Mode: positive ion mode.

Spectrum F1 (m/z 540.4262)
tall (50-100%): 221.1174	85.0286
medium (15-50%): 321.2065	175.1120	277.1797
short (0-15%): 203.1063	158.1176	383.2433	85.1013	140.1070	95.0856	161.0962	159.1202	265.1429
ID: Best ion formula, uncertain: C31H58NO6+. tR 11.6 min.
Annotated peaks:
  85.0286 C4H5O2+
  85.1013 C6H13+
  95.0856 C7H11+
  158.1176 C8H16NO2+
  161.0962 C11H13O+
  175.1120 C12H15O+
  203.1063 C13H15O2+
  221.1174 C13H17O3+
  277.1797 C17H25O3+
  383.2433 C21H35O6+

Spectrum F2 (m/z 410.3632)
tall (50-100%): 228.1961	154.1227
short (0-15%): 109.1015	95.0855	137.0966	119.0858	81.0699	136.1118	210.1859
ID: Ion C25H48NO3+, likely [M+H]+ of C25H47NO3; structure open. tR 11.6 min.
Annotated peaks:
  95.0855 C7H11+
  109.1015 C8H13+
  137.0966 C9H13O+
  154.1227 C9H16NO+
  228.1961 C13H26NO2+

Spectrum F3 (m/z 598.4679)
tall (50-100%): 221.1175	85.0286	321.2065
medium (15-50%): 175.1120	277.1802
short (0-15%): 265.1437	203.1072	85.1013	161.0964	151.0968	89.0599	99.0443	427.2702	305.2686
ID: Ion C34H64NO7+, likely [M+NH4]+ of C34H60O7; structure open. tR 11.9 min.
Annotated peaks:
  85.0286 C4H5O2+
  85.1013 C6H13+
  99.0443 C5H7O2+
  151.0968 C6H15O4+
  161.0964 C11H13O+
  175.1120 C12H15O+
  203.1072 C13H15O2+
  221.1175 C13H17O3+
  265.1437 C15H21O4+
  277.1802 C17H25O3+
  305.2686 C17H37O4+
  321.2065 C19H29O4+
  427.2702 C23H39O7+

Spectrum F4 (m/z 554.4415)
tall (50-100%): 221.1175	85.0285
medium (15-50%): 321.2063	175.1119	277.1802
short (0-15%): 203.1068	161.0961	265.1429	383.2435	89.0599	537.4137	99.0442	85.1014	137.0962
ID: Ion C32H60NO6+, likely [M+NH4]+ of C32H56O6; structure open. tR 12.0 min.
Annotated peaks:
  85.0285 C4H5O2+
  161.0961 C11H13O+
  175.1119 C12H15O+
  203.1068 C13H15O2+
  221.1175 C13H17O3+
  265.1429 C15H21O4+
  277.1802 C17H25O3+
  383.2435 C21H35O6+

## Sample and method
Source given for the study: environmental samples
Mass spectrometer: Q Exactive
This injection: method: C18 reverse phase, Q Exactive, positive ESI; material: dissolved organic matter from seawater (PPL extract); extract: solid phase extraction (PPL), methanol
Data set: Lab ETNP 2017 and 2018
